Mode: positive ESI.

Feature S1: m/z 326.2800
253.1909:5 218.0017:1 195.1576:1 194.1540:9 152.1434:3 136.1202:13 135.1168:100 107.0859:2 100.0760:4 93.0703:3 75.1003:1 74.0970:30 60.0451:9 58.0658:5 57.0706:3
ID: Not annotated. Elutes at 3.1 min.

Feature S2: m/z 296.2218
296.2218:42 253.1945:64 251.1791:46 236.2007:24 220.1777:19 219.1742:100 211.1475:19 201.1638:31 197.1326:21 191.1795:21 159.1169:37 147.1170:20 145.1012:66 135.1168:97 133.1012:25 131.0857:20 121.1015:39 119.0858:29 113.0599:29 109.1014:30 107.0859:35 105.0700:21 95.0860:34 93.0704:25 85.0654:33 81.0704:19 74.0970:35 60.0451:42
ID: Composition C17H30NO3+; not identified further. (p = 0.94). Elutes at 3.1 min.
Peak assignments: m/z 81.0704 C6H9+; m/z 85.0654 C5H9O+; m/z 93.0704 C7H9+; m/z 95.0860 C7H11+; m/z 105.0700 C8H9+ loss of C9H21NO3; m/z 107.0859 C8H11+ loss of C9H19NO3; m/z 109.1014 C8H13+ loss of C9H17NO3; m/z 113.0599 C6H9O2+ loss of C11H21NO; m/z 119.0858 C9H11+ loss of C8H19NO3; m/z 191.1795 C14H23+ loss of C3H7NO3; m/z 197.1326 C15H17+ loss of C2H13NO3; m/z 201.1638 C15H21+ loss of C2H9NO3; m/z 211.1475 C16H19+ loss of CH11NO3; m/z 219.1742 C15H23O+ loss of C2H7NO2; m/z 236.2007 C15H26NO+ loss of C2H4O2; m/z 296.2218 C17H30NO3+ precursor

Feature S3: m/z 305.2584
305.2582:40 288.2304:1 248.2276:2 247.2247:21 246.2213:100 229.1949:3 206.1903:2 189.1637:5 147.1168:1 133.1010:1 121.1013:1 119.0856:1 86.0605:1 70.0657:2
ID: Ion C19H33N2O+, likely [M+H]+ of C19H32N2O; structure open. (p = 0.74). Elutes at 3.2 min.
Peak assignments: m/z 189.1637 C14H21+ loss of C5H12N2O; m/z 246.2213 C17H28N+ loss of C2H5NO; m/z 305.2582 C19H33N2O+ precursor

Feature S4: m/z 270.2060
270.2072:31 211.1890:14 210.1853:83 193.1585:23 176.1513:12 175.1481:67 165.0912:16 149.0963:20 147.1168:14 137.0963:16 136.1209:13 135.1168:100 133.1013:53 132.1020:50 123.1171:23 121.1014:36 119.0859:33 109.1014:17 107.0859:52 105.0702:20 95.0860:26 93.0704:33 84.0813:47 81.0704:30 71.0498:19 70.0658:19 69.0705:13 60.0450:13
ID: Composition C15H28NO3+; not identified further. (p = 1.00). Elutes at 3.2 min.
Peak assignments: m/z 69.0705 C5H9+; m/z 71.0498 C4H7O+ loss of C11H21NO2; m/z 81.0704 C6H9+ loss of C9H19NO3; m/z 93.0704 C7H9+ loss of C8H19NO3; m/z 95.0860 C7H11+ loss of C8H17NO3; m/z 105.0702 C8H9+ loss of C7H19NO3; m/z 107.0859 C8H11+ loss of C7H17NO3; m/z 109.1014 C8H13+ loss of C7H15NO3; m/z 119.0859 C9H11+ loss of C6H17NO3; m/z 137.0963 C9H13O+ loss of C6H15NO2; m/z 175.1481 C13H19+ loss of C2H9NO3; m/z 193.1585 C13H21O+ loss of C2H7NO2; m/z 210.1853 C13H24NO+ loss of C2H4O2; m/z 270.2072 C15H28NO3+ precursor

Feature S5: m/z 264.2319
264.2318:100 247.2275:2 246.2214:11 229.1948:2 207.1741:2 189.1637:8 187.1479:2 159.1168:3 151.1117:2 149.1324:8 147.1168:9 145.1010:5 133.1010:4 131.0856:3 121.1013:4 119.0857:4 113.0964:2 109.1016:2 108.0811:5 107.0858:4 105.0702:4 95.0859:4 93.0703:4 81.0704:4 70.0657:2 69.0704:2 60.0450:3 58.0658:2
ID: Composition C17H30NO+; not identified further. (p = 0.99). Elutes at 3.3 min.
Peak assignments: m/z 58.0658 C3H8N+; m/z 60.0450 C2H6NO+; m/z 69.0704 C5H9+ loss of C12H21NO; m/z 70.0657 C4H8N+ loss of C13H22O; m/z 81.0704 C6H9+ loss of C11H21NO; m/z 93.0703 C7H9+ loss of C10H21NO; m/z 95.0859 C7H11+ loss of C10H19NO; m/z 105.0702 C8H9+ loss of C9H21NO; m/z 107.0858 C8H11+ loss of C9H19NO; m/z 108.0811 C7H10N+ loss of C10H20O; m/z 109.1016 C8H13+ loss of C9H17NO; m/z 113.0964 C7H13O+ loss of C10H17N; m/z 119.0857 C9H11+ loss of C8H19NO; m/z 151.1117 C10H15O+ loss of C7H15N; m/z 187.1479 C14H19+ loss of C3H11NO; m/z 189.1637 C14H21+ loss of C3H9NO; m/z 207.1741 C14H23O+ loss of C3H7N; m/z 229.1948 C17H25+ loss of H2O + NH3; m/z 246.2214 C17H28N+ loss of H2O; m/z 264.2318 C17H30NO+ precursor

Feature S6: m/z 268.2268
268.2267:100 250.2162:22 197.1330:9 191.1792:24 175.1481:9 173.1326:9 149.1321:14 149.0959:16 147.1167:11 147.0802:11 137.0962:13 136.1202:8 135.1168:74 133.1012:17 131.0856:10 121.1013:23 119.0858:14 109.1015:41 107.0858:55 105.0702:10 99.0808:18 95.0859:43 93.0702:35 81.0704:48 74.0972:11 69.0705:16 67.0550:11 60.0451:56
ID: Composition C16H30NO2+; not identified further. (p = 0.99). Elutes at 3.3 min.
Peak assignments: m/z 67.0550 C5H7+; m/z 69.0705 C5H9+ loss of C11H21NO2; m/z 81.0704 C6H9+ loss of C10H21NO2; m/z 93.0702 C7H9+ loss of C9H21NO2; m/z 95.0859 C7H11+ loss of C9H19NO2; m/z 99.0808 C6H11O+ loss of C10H19NO; m/z 105.0702 C8H9+ loss of C8H21NO2; m/z 107.0858 C8H11+ loss of C8H19NO2; m/z 109.1015 C8H13+ loss of C8H17NO2; m/z 119.0858 C9H11+ loss of C7H19NO2; m/z 137.0962 C9H13O+ loss of C7H17NO; m/z 147.0802 C10H11O+ loss of C6H19NO; m/z 175.1481 C13H19+ loss of C3H11NO2; m/z 191.1792 C14H23+ loss of C2H7NO2; m/z 250.2162 C16H28NO+ loss of H2O; m/z 268.2267 C16H30NO2+ precursor

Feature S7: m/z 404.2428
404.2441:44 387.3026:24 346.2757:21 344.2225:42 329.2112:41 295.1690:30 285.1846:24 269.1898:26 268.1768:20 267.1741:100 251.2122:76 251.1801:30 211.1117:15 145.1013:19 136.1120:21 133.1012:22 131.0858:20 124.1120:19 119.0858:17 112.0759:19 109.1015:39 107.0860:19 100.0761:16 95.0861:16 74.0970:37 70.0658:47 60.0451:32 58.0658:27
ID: Composition C23H34NO5+; not identified further. (p = 0.91). Elutes at 3.3 min.
Peak assignments: m/z 95.0861 C7H11+; m/z 107.0860 C8H11+; m/z 109.1015 C8H13+; m/z 119.0858 C9H11+; m/z 211.1117 C15H15O+ loss of C8H19NO4; m/z 251.1801 C19H23+ loss of C4H11NO5; m/z 267.1741 C19H23O+ loss of C4H11NO4; m/z 269.1898 C19H25O+ loss of C4H9NO4; m/z 285.1846 C19H25O2+ loss of C4H9NO3; m/z 295.1690 C20H23O2+ loss of C3H11NO3; m/z 329.2112 C21H29O3+ loss of C2H5NO2; m/z 344.2225 C21H30NO3+ loss of C2H4O2; m/z 404.2441 C23H34NO5+ precursor

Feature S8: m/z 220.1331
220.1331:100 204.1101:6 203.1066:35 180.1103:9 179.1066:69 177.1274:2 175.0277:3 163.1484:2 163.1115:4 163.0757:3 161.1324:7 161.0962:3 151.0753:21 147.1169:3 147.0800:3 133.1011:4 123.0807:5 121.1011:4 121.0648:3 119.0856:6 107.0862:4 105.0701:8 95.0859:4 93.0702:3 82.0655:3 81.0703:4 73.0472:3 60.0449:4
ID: Composition C13H18NO2+; not identified further. (p = 0.91). Elutes at 3.4 min.
Peak assignments: m/z 60.0449 C2H6NO+ loss of C11H12O; m/z 81.0703 C6H9+ loss of C7H9NO2; m/z 82.0655 C5H8N+ loss of C8H10O2; m/z 93.0702 C7H9+ loss of C6H9NO2; m/z 95.0859 C7H11+ loss of C6H7NO2; m/z 105.0701 C8H9+ loss of C5H9NO2; m/z 107.0862 C8H11+ loss of C5H7NO2; m/z 119.0856 C9H11+ loss of C4H7NO2; m/z 123.0807 C8H11O+ loss of C5H7NO; m/z 147.0800 C10H11O+ loss of C3H7NO; m/z 151.0753 C9H11O2+ loss of C4H7N; m/z 163.0757 C10H11O2+ loss of C3H7N; m/z 163.1115 C11H15O+ loss of C2H3NO; m/z 179.1066 C11H15O2+ loss of C2H3N; m/z 203.1066 C13H15O2+ loss of NH3; m/z 220.1331 C13H18NO2+ precursor

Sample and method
Source given for the study: environmental samples
MS platform: Q Exactive HF
Preparation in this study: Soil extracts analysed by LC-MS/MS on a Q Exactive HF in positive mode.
Material: forest soil
Method: positive mode LC-MS/MS, Q Exactive HF
Setting: forest
Title: Tuebingen Forest Soil Meta-Metabolome
Tags: Soil, Meta-Metabolome
Repository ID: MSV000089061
